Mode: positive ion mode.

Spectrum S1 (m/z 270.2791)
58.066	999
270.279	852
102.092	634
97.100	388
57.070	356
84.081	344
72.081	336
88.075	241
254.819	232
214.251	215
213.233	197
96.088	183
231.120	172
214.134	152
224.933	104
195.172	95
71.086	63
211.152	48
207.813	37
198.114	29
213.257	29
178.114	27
Composition C17H36NO+; not identified further. Estimated probability 0.92. It comes off at 3.5 min.
Peak formulas, by exact mass: 270.279 = C17H36NO+ (precursor) | 102.092 = C5H12NO+ | 84.081 = C5H10N+ | 72.081 = C4H10N+ | 71.086 = C5H11+ | 58.066 = C3H8N+ | 57.070 = C4H9+
Candidates, with the chance of each: dodecyl-dimethyl-(oxiran-2-ylmethyl)azanium, CCCCCCCCCCCC[N+](C)(C)CC1CO1 as [M]+, p=11% | 4-tridecylmorpholine, CCCCCCCCCCCCCN1CCOCC1 as [M+H]+, p=4% | not listed, p=85%

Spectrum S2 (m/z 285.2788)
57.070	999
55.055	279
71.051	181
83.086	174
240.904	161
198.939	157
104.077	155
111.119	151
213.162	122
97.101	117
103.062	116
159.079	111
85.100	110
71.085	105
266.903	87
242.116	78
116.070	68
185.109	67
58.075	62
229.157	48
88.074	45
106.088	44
Ion C18H37O2+, likely [M+H]+ of C18H36O2; structure open. Estimated probability 0.92. It comes off at 3.5 min.
Peak formulas, by exact mass: 97.101 = C7H13+ | 85.100 = C6H13+ | 83.086 = C6H11+ | 71.085 = C5H11+ | 57.070 = C4H9+ | 55.055 = C4H7+
Candidates for C18H36O2 [M+H]+, with the chance of each: stearic acid, CCCCCCCCCCCCCCCCCC(=O)O, p=32% | Palmityl acetate, CCCCCCCCCCCCCCCCOC(C)=O, p=4% | not listed, p=64%

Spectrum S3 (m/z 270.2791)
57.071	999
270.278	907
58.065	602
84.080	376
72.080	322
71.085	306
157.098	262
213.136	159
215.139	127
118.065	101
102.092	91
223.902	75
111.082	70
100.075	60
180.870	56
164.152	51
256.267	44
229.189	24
Composition C17H36NO+; not identified further. Estimated probability 1.00. It comes off at 3.5 min.
Peak formulas, by exact mass: 270.278 = C17H36NO+ (precursor) | 102.092 = C5H12NO+ | 100.075 = C5H10NO+ | 84.080 = C5H10N+ | 72.080 = C4H10N+ | 71.085 = C5H11+ | 58.065 = C3H8N+ | 57.071 = C4H9+

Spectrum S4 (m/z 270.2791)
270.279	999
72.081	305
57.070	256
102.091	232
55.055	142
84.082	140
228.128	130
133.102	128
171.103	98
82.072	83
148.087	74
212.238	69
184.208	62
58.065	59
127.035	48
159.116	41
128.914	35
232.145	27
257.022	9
Composition C17H36NO+; not identified further. Estimated probability 0.97. It comes off at 3.6 min.
Peak formulas, by exact mass: 270.279 = C17H36NO+ (precursor) | 102.091 = C5H12NO+ | 72.081 = C4H10N+ | 58.065 = C3H8N+ | 57.070 = C4H9+ | 55.055 = C4H7+

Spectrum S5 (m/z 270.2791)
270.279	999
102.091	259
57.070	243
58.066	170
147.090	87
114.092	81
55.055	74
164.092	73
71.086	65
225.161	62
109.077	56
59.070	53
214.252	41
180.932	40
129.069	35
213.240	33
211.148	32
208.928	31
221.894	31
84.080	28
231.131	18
Ion C17H36NO+, likely [M+H]+ of C17H35NO; structure open. Estimated probability 0.97. It comes off at 3.7 min.
Peak formulas, by exact mass: 270.279 = C17H36NO+ (precursor) | 214.252 = C14H32N+ (C3H4O lost) | 114.092 = C6H12NO+ | 102.091 = C5H12NO+ | 84.080 = C5H10N+ | 71.086 = C5H11+ | 58.066 = C3H8N+ | 57.070 = C4H9+ | 55.055 = C4H7+
Candidates for C17H35NO [M+H]+, with the chance of each: 4-tridecylmorpholine, CCCCCCCCCCCCCN1CCOCC1, p=38% | not listed, p=62%

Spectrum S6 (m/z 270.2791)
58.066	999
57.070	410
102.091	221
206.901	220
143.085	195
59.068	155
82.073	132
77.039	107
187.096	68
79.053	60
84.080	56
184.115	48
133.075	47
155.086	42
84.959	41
Composition C17H36NO+; not identified further. Estimated probability 0.97. It comes off at 3.7 min.
Peak formulas, by exact mass: 102.091 = C5H12NO+ | 84.080 = C5H10N+ | 58.066 = C3H8N+ | 57.070 = C4H9+

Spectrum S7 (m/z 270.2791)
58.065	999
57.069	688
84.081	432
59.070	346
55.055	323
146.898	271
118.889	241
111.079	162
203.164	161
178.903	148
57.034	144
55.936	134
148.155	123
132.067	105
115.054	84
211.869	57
Composition C17H36NO+; not identified further. Estimated probability 0.96. It comes off at 3.8 min.
Peak formulas, by exact mass: 84.081 = C5H10N+ | 58.065 = C3H8N+ | 57.069 = C4H9+ | 57.034 = C3H5O+ | 55.055 = C4H7+

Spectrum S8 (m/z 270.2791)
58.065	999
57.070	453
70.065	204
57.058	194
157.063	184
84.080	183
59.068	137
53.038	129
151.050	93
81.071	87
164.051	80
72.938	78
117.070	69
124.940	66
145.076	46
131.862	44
Composition C17H36NO+; not identified further. Estimated probability 1.00. It comes off at 3.9 min.
Peak formulas, by exact mass: 84.080 = C5H10N+ | 70.065 = C4H8N+ | 58.065 = C3H8N+ | 57.070 = C4H9+ | 53.038 = C4H5+

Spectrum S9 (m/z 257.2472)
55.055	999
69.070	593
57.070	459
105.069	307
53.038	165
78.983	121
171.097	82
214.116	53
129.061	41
Composition C16H33O2+; not identified further. Estimated probability 0.93. It comes off at 3.9 min.
Peak formulas, by exact mass: 69.070 = C5H9+ | 57.070 = C4H9+ | 55.055 = C4H7+ | 53.038 = C4H5+

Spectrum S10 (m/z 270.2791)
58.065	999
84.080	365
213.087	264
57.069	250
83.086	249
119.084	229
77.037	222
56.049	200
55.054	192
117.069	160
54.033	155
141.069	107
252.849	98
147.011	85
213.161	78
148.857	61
Composition C17H36NO+; not identified further. Estimated probability 0.92. It comes off at 3.9 min.
Peak formulas, by exact mass: 84.080 = C5H10N+ | 83.086 = C6H11+ | 58.065 = C3H8N+ | 56.049 = C3H6N+ | 55.054 = C4H7+ | 54.033 = C3H4N+

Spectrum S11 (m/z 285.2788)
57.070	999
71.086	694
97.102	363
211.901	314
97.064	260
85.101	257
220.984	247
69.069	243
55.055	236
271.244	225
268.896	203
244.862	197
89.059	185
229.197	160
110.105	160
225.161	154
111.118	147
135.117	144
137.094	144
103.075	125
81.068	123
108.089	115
Ion C18H37O2+, likely [M+H]+ of C18H36O2; structure open. Class: Fatty Acyls. Estimated probability 0.97. It comes off at 4.0 min.
Peak formulas, by exact mass: 135.117 = C10H15+ | 103.075 = C5H11O2+ | 97.102 = C7H13+ | 85.101 = C6H13+ | 71.086 = C5H11+ | 69.069 = C5H9+ | 57.070 = C4H9+ | 55.055 = C4H7+
Candidates for C18H36O2 [M+H]+, with the chance of each: stearic acid, CCCCCCCCCCCCCCCCCC(=O)O, p=30% | Butyl myristate, CCCCCCCCCCCCCC(=O)OCCCC, p=4% | not listed, p=66%

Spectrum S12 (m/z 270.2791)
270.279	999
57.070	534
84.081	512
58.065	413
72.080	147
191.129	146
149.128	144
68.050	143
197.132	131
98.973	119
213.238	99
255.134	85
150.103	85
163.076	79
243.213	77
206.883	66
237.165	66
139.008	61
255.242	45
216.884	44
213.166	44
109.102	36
Composition C17H36NO+; not identified further. Estimated probability 0.97. It comes off at 4.1 min.
Peak formulas, by exact mass: 270.279 = C17H36NO+ (precursor) | 109.102 = C8H13+ | 84.081 = C5H10N+ | 72.080 = C4H10N+ | 68.050 = C4H6N+ | 58.065 = C3H8N+ | 57.070 = C4H9+

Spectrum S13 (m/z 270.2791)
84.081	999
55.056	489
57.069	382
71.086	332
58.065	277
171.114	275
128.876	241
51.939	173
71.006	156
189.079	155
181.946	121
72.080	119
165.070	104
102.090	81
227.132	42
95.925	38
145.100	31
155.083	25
Ion C17H36NO+, likely [M+H]+ of C17H35NO; structure open. Estimated probability 0.93. It comes off at 4.1 min.
Peak formulas, by exact mass: 84.081 = C5H10N+ | 72.080 = C4H10N+ | 71.086 = C5H11+ | 58.065 = C3H8N+ | 57.069 = C4H9+

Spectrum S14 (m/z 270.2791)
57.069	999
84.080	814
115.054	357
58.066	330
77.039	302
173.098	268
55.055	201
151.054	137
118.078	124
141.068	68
Ion C17H36NO+, likely [M+H]+ of C17H35NO; structure open. Estimated probability 0.77. It comes off at 4.1 min.
Peak formulas, by exact mass: 84.080 = C5H10N+ | 57.069 = C4H9+ | 55.055 = C4H7+

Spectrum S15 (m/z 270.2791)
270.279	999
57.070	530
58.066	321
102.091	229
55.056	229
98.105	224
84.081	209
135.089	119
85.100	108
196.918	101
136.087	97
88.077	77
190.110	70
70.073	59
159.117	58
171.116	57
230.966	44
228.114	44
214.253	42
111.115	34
Ion C17H36NO+, likely [M+H]+ of C17H35NO; structure open. Estimated probability 0.98. It comes off at 4.3 min.
Peak formulas, by exact mass: 270.279 = C17H36NO+ (precursor) | 214.253 = C14H32N+ (C3H4O lost) | 102.091 = C5H12NO+ | 84.081 = C5H10N+ | 58.066 = C3H8N+ | 57.070 = C4H9+
Candidates for C17H35NO [M+H]+, with the chance of each: 4-tridecylmorpholine, CCCCCCCCCCCCCN1CCOCC1, p=38% | 4-(11-methyldodecyl)morpholine, CC(C)CCCCCCCCCCN1CCOCC1, p=8% | Capsi-amide, CC(=O)NCCCCCCCCCCCCC(C)C, p=4% | not listed, p=50%

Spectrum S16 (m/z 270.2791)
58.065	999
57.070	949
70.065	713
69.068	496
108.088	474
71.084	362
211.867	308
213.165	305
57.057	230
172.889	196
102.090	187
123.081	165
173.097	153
Ion C17H36NO+, likely [M+H]+ of C17H35NO; structure open. Estimated probability 0.99. It comes off at 4.3 min.
Peak formulas, by exact mass: 70.065 = C4H8N+ | 58.065 = C3H8N+ | 57.070 = C4H9+
Candidates for C17H35NO [M+H]+, with the chance of each: 4-tridecylmorpholine, CCCCCCCCCCCCCN1CCOCC1, p=38% | 4-(10-methyldodecyl)morpholine, CCC(C)CCCCCCCCCN1CCOCC1, p=11% | not listed, p=51%

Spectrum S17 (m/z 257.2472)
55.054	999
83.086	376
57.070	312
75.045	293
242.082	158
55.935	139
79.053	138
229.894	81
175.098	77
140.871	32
Ion C16H33O2+, likely [M+H]+ of C16H32O2; structure open. Estimated probability 0.95. It comes off at 4.5 min.
Peak formulas, by exact mass: 83.086 = C6H11+ | 79.053 = C6H7+ | 75.045 = C3H7O2+ | 57.070 = C4H9+ | 55.054 = C4H7+
Candidates for C16H32O2 [M+H]+, with the chance of each: Palmitic acid, CCCCCCCCCCCCCCCC(=O)O, p=7% | hydroxyhexadecanal, O=CCCCCCCCCCCCCCCCO, p=4% | not listed, p=89%

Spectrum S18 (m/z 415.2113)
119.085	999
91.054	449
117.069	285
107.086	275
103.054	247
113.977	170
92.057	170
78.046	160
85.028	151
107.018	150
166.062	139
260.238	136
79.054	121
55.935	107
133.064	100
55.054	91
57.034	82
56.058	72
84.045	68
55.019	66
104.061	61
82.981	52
Composition C24H31O6+; not identified further. Estimated probability 0.98. It comes off at 5.3 min.
Peak formulas, by exact mass: 166.062 = C9H10O3+• | 119.085 = C9H11+ | 107.086 = C8H11+ | 103.054 = C8H7+ | 91.054 = C7H7+ | 85.028 = C4H5O2+ | 79.054 = C6H7+ | 78.046 = C6H6+• | 57.034 = C3H5O+ | 55.054 = C4H7+ | 55.019 = C3H3O+
Candidates, with the chance of each: Schizandrin, COc1cc2c(c(OC)c1OC)-c1c(cc(OC)c(OC)c1OC)CC(C)(O)C(C)C2 as [M+H-H2O]+, p=23% | CCc1ccc(C2OC3COC(c4ccc(CC)cc4)OC3C(C(O)CO)O2)cc1 as [M+H]+, p=8% | Dimethyldibenzylidene sorbitol, Cc1ccc(C2OC3COC(c4ccc(C)c(C)c4)OC3C(C(O)CO)O2)cc1C as [M+H]+, p=8% | not listed, p=61%

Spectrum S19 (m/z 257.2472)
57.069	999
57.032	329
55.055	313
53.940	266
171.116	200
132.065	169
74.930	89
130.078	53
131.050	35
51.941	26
Composition C16H33O2+; not identified further. Estimated probability 0.98. It comes off at 5.3 min.
Peak formulas, by exact mass: 57.069 = C4H9+ | 55.055 = C4H7+
Candidates for C16H32O2 [M+H]+, with the chance of each: Methyl pentadecanoate, CCCCCCCCCCCCCCC(=O)OC, p=39% | Hexyl decanoate, CCCCCCCCCC(=O)OCCCCCC, p=9% | 4-Methylpentyl 8-methylnonanoate, CC(C)CCCCCCC(=O)OCCCC(C)C, p=6% | not listed, p=46%

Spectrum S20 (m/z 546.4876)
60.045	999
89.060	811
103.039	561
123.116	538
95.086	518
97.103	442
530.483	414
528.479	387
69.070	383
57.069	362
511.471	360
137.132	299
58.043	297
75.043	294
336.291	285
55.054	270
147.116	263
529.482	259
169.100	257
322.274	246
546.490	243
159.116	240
Tentative composition C35H64NO3+. Estimated probability 0.86. It comes off at 5.4 min.
Peak formulas, by exact mass: 546.490 = C35H64NO3+ (precursor) | 528.479 = C35H62NO2+ (H2O lost) | 336.291 = C21H38NO2+ | 322.274 = C20H36NO2+ | 159.116 = C12H15+ | 147.116 = C11H15+ | 137.132 = C10H17+ | 103.039 = C4H7O3+ | 95.086 = C7H11+ | 75.043 = C3H7O2+ | 69.070 = C5H9+ | 60.045 = C2H6NO+ | 57.069 = C4H9+ | 55.054 = C4H7+

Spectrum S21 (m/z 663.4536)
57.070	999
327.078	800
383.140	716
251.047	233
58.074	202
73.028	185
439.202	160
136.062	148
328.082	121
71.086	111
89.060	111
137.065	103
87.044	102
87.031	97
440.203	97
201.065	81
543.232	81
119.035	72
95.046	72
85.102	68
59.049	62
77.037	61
Ion C42H64O4P+, likely [M+H]+ of C42H63O4P; structure open. Class: Organic phosphoric acids and derivatives. Estimated probability 0.92. It comes off at 5.8 min.
Peak formulas, by exact mass: 439.202 = C26H32O4P+ | 383.140 = C22H24O4P+ | 327.078 = C18H16O4P+ | 251.047 = C12H12O4P+ | 71.086 = C5H11+ | 59.049 = C3H7O+ | 57.070 = C4H9+
Candidates for C42H63O4P [M+H]+, with the chance of each: Tris(2,4-di-tert-butylphenyl)phosphate, CC(C)(C)c1ccc(OP(=O)(Oc2ccc(C(C)(C)C)cc2C(C)(C)C)Oc2ccc(C(C)(C)C)cc2C(C)(C)C)c(C(C)(C)C)c1, p=27% | tris[2-(2,4,4-trimethylpentan-2-yl)phenyl] phosphate, CC(C)(C)CC(C)(C)c1ccccc1OP(=O)(Oc1ccccc1C(C)(C)CC(C)(C)C)Oc1ccccc1C(C)(C)CC(C)(C)C, p=5% | tris[4-(2,4,4-trimethylpentan-2-yl)phenyl] phosphate, CC(C)(C)CC(C)(C)c1ccc(OP(=O)(Oc2ccc(C(C)(C)CC(C)(C)C)cc2)Oc2ccc(C(C)(C)CC(C)(C)C)cc2)cc1, p=3% | not listed, p=65%

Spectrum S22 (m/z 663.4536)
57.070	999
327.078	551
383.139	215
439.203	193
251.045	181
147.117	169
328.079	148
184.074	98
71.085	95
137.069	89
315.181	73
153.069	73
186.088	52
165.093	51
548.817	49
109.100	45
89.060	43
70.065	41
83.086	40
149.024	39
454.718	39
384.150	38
Ion C42H64O4P+, likely [M+H]+ of C42H63O4P; structure open. Class: Organic phosphoric acids and derivatives. Estimated probability 0.92. It comes off at 5.8 min.
Peak formulas, by exact mass: 439.203 = C26H32O4P+ | 383.139 = C22H24O4P+ | 251.045 = C12H12O4P+ | 153.069 = C12H9+ | 147.117 = C11H15+ | 109.100 = C8H13+ | 83.086 = C6H11+ | 71.085 = C5H11+ | 57.070 = C4H9+
Candidates for C42H63O4P [M+H]+, with the chance of each: Tris(2,4-di-tert-butylphenyl)phosphate, CC(C)(C)c1ccc(OP(=O)(Oc2ccc(C(C)(C)C)cc2C(C)(C)C)Oc2ccc(C(C)(C)C)cc2C(C)(C)C)c(C(C)(C)C)c1, p=45% | tris[2-(2,4,4-trimethylpentan-2-yl)phenyl] phosphate, CC(C)(C)CC(C)(C)c1ccccc1OP(=O)(Oc1ccccc1C(C)(C)CC(C)(C)C)Oc1ccccc1C(C)(C)CC(C)(C)C, p=5% | not listed, p=50%

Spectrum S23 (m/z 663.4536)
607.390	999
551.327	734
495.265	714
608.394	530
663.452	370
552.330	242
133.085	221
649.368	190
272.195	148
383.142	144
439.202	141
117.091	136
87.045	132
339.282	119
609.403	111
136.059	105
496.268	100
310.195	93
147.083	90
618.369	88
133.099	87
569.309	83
C42H63O4P, [M+H]+: Tris(2,4-di-tert-butylphenyl)phosphate or an isomer (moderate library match). O(c1ccc(C(C)(C)C)cc1C(C)(C)C)P(=O)(Oc1ccc(C(C)(C)C)cc1C(C)(C)C)Oc1ccc(C(C)(C)C)cc1C(C)(C)C. Compound class: Organic acids and derivatives > Organic phosphoric acids and derivatives. It comes off at 5.8 min.
Peak formulas, by exact mass: 663.452 = C42H64O4P+ (precursor) | 609.403 = C38H58O4P+ (C4H6 lost) | 607.390 = C38H56O4P+ (C4H8 lost) | 551.327 = C34H48O4P+ | 495.265 = C30H40O4P+ | 439.202 = C26H32O4P+ | 383.142 = C22H24O4P+

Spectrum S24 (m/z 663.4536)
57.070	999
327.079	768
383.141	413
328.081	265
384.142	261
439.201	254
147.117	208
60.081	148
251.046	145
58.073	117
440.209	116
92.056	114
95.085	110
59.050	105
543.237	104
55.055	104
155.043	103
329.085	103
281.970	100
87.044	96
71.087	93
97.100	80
Ion C42H64O4P+, likely [M+H]+ of C42H63O4P; structure open. Class: Organic phosphoric acids and derivatives. Estimated probability 0.92. It comes off at 5.9 min.
Peak formulas, by exact mass: 440.209 = C26H33O4P+• | 439.201 = C26H32O4P+ | 383.141 = C22H24O4P+ | 251.046 = C12H12O4P+ | 147.117 = C11H15+ | 97.100 = C7H13+ | 95.085 = C7H11+ | 59.050 = C3H7O+ | 57.070 = C4H9+
Candidates for C42H63O4P [M+H]+, with the chance of each: Tris(2,4-di-tert-butylphenyl)phosphate, CC(C)(C)c1ccc(OP(=O)(Oc2ccc(C(C)(C)C)cc2C(C)(C)C)Oc2ccc(C(C)(C)C)cc2C(C)(C)C)c(C(C)(C)C)c1, p=27% | tris[2-(2,4,4-trimethylpentan-2-yl)phenyl] phosphate, CC(C)(C)CC(C)(C)c1ccccc1OP(=O)(Oc1ccccc1C(C)(C)CC(C)(C)C)Oc1ccccc1C(C)(C)CC(C)(C)C, p=5% | tris[4-(2,4,4-trimethylpentan-2-yl)phenyl] phosphate, CC(C)(C)CC(C)(C)c1ccc(OP(=O)(Oc2ccc(C(C)(C)CC(C)(C)C)cc2)Oc2ccc(C(C)(C)CC(C)(C)C)cc2)cc1, p=3% | not listed, p=65%

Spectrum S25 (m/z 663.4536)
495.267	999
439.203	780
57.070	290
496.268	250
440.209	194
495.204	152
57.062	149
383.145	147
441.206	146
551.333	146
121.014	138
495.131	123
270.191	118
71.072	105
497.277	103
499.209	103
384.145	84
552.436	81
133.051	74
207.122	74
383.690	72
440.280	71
Composition C42H64O4P+; not identified further. Estimated probability 0.98. It comes off at 6.0 min.
Peak formulas, by exact mass: 495.267 = C30H40O4P+ | 439.203 = C26H32O4P+ | 57.070 = C4H9+
Candidates for C42H63O4P [M+H]+, with the chance of each: Tris(2,4-di-tert-butylphenyl)phosphate, CC(C)(C)c1ccc(OP(=O)(Oc2ccc(C(C)(C)C)cc2C(C)(C)C)Oc2ccc(C(C)(C)C)cc2C(C)(C)C)c(C(C)(C)C)c1, p=19% | not listed, p=81%

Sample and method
Acquired on: 6545 Q-TOF LC/MS
Run type: blank
Method: Agilent 6545 Q-TOF LC/MS
Data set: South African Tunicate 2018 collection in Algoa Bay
